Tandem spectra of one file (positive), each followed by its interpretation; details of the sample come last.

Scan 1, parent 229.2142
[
69.070 / 6 [C5H9+]
71.085 / 10 [C5H11+]
75.044 / 5 [C3H7O2+]
81.070 / 7 [C6H9+]
83.048 / 6 [C5H7O+]
83.085 / 9 [C6H11+]
85.101 / 18 [C6H13+]
89.059 / 30
95.086 / 15 [C7H11+]
97.101 / 7 [C7H13+]
103.075 / 31 [C5H11O2+]
117.091 / 9 [C6H13O2+]
131.107 / 7 [C7H15O2+ loss of C7H14]
229.217 / 100 [C14H29O2+ (precursor)]
]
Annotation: Ion C14H29O2+, likely [M+H]+ of C14H28O2; structure open. (p = 0.99). Retention time: 850 s.
Structure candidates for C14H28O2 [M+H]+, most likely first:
  Ethyl dodecanoate, CCCCCCCCCCCC(=O)OCC (0.08)
  Myristic acid, CCCCCCCCCCCCCC(=O)O (0.07)
  something else (0.85)

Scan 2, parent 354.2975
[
81.069 / 17 [C6H9+]
95.086 / 18 [C7H11+]
97.100 / 15 [C7H13+]
266.284 / 100 [C18H36N+ loss of C3H4O3]
267.286 / 20
308.294 / 55 [C20H38NO+ loss of CH2O2]
309.299 / 16
312.288 / 38 [C19H38NO2+ loss of C2H2O]
354.298 / 44 [C21H40NO3+ (precursor)]
]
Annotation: Ion C21H40NO3+, likely [M+H]+ of C21H39NO3; structure open. (p = 0.93). Retention time: 874 s.
Structure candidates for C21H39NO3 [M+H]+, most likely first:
  CCCCCCCCC=CCCCCCCCC(NC(C)=O)C(=O)O (in silico) (0.16)
  something else (0.84)

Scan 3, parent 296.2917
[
69.069 / 6 [C5H9+]
81.069 / 6 [C6H9+]
83.085 / 14 [C6H11+]
95.085 / 8 [C7H11+]
97.064 / 6 [C6H9O+]
97.101 / 12 [C7H13+]
100.075 / 7 [C5H10NO+]
109.101 / 5 [C8H13+]
114.091 / 5 [C6H12NO+]
121.101 / 5 [C9H13+]
135.116 / 5 [C10H15+]
261.257 / 13 [C19H33+ loss of H2O + NH3]
279.268 / 23 [C19H35O+ loss of NH3]
296.294 / 100 [C19H38NO+ (precursor)]
]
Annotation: Ion formula C19H38NO+; adduct and structure open. (p = 1.00). Retention time: 948 s.

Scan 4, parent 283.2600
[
69.069 / 44 [C5H9+]
81.069 / 73 [C6H9+]
83.085 / 96 [C6H11+]
93.069 / 59 [C7H9+]
95.085 / 78 [C7H11+]
97.064 / 53 [C6H9O+]
97.101 / 79 [C7H13+]
107.085 / 69 [C8H11+]
121.101 / 69 [C9H13+]
135.117 / 62 [C10H15+]
139.112 / 52 [C9H15O+]
149.132 / 45 [C11H17+]
247.242 / 100 [C18H31+ loss of 2 H2O]
265.252 / 93 [C18H33O+ loss of H2O]
]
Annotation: Ion formula C18H35O2+; adduct and structure open. (p = 1.00). Retention time: 963 s.

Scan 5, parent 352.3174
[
74.059 / 100 [C3H8NO+]
81.069 / 7 [C6H9+]
83.084 / 9 [C6H11+]
95.085 / 13 [C7H11+]
97.100 / 6 [C7H13+]
109.100 / 7 [C8H13+]
121.100 / 4 [C9H13+]
279.267 / 4 [C19H35O+ loss of C3H7NO]
352.320 / 39 [C22H42NO2+ (precursor)]
]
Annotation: Ion formula C22H42NO2+; adduct and structure open. (p = 1.00). Retention time: 964 s.

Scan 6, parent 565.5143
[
81.069 / 16 [C6H9+]
83.085 / 23 [C6H11+]
95.085 / 28 [C7H11+]
97.100 / 24 [C7H13+]
107.085 / 11 [C8H11+]
109.100 / 18 [C8H13+]
111.116 / 11 [C8H15+]
121.100 / 18 [C9H13+]
135.116 / 21 [C10H15+]
149.132 / 16 [C11H17+]
247.241 / 28 [C18H31+]
265.251 / 100 [C18H33O+]
266.256 / 20
283.261 / 75
]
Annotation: Ion formula C36H69O4+; adduct and structure open. Likely class: Fatty Acyls. (p = 1.00). Retention time: 965 s.

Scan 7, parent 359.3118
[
71.085 / 22 [C5H11+]
81.069 / 29 [C6H9+]
83.085 / 17 [C6H11+]
85.101 / 36 [C6H13+]
95.085 / 61 [C7H11+]
97.101 / 25 [C7H13+]
109.101 / 34 [C8H13+]
111.117 / 12 [C8H15+]
123.117 / 16 [C9H15+]
267.268 / 86 [C18H35O+ loss of C3H8O3]
268.272 / 18
285.279 / 13 [C18H37O2+ loss of C3H6O2]
341.305 / 100 [C21H41O3+ loss of H2O]
342.309 / 22
]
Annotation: Ion formula C21H43O4+; adduct and structure open. (p = 1.00). Retention time: 974 s.

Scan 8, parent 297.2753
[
69.069 / 47 [C5H9+]
81.069 / 74 [C6H9+]
83.085 / 100 [C6H11+]
93.069 / 64 [C7H9+]
95.085 / 92 [C7H11+]
97.064 / 56 [C6H9O+]
97.101 / 82 [C7H13+]
107.085 / 63 [C8H11+]
109.101 / 56 [C8H13+]
121.101 / 70 [C9H13+]
135.116 / 56 [C10H15+]
149.132 / 48 [C11H17+]
261.257 / 87 [C19H33+ loss of 2 H2O]
279.268 / 88 [C19H35O+ loss of H2O]
]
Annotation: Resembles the [M+H-H2O]+ spectrum of 16-hydroxypalmitic acid (O=C(O)CCCCCCCCCCCCCCCO, m/z 255.2319); the precursor differs by +C3H6. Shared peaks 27, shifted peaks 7. Ion formula C19H37O2+. Suggests C3H6 more (longer chain). The link is tentative. Retention time: 1015 s.

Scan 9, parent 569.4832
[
70.064 / 17 [C4H8N+]
83.085 / 11 [C6H11+]
85.100 / 17 [C6H13+]
95.085 / 21 [C7H11+]
97.101 / 13 [C7H13+]
109.100 / 12 [C8H13+]
115.086 / 70 [C5H11N2O+]
116.069 / 16 [C5H10NO2+]
123.116 / 9 [C9H15+]
267.268 / 100 [C18H35O+]
268.271 / 20
285.278 / 72 [C18H37O2+]
286.281 / 10
569.488 / 64 [C33H65N2O5+ (precursor)]
]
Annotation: Ion C33H65N2O5+, likely [M+H]+ of C33H64N2O5; structure open. Likely class: Carboxylic acids and derivatives. (p = 0.97). Retention time: 1034 s.
Structure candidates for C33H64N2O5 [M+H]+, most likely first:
  5-amino-2-(8-dodecanoyloxyhexadecanoylamino)pentanoic acid, CCCCCCCCCCCC(=O)OC(CCCCCCCC)CCCCCCC(=O)NC(CCCN)C(=O)O (0.20)
  CCCCCCCCCCCCCC(CC(=O)NC(CCCN)C(=O)O)OC(=O)CCCCCCCCCCC (in silico) (0.06)
  CCCCCCCCCCCC(=O)OC(CCCCCCC)CCCCCCCC(=O)NC(CCCN)C(=O)O (in silico) (0.03)
  something else (0.71)

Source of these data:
Sample origin: Burkholderia
Acquired on: impact
Sample metadata: genotype: hmgA variant; time: 48 h; strain: Burkholderia cenocepacia J2315 hmgA variant; medium: LB; extract: ethyl acetate
Project: Burkholderia trimethoprim LB
Repository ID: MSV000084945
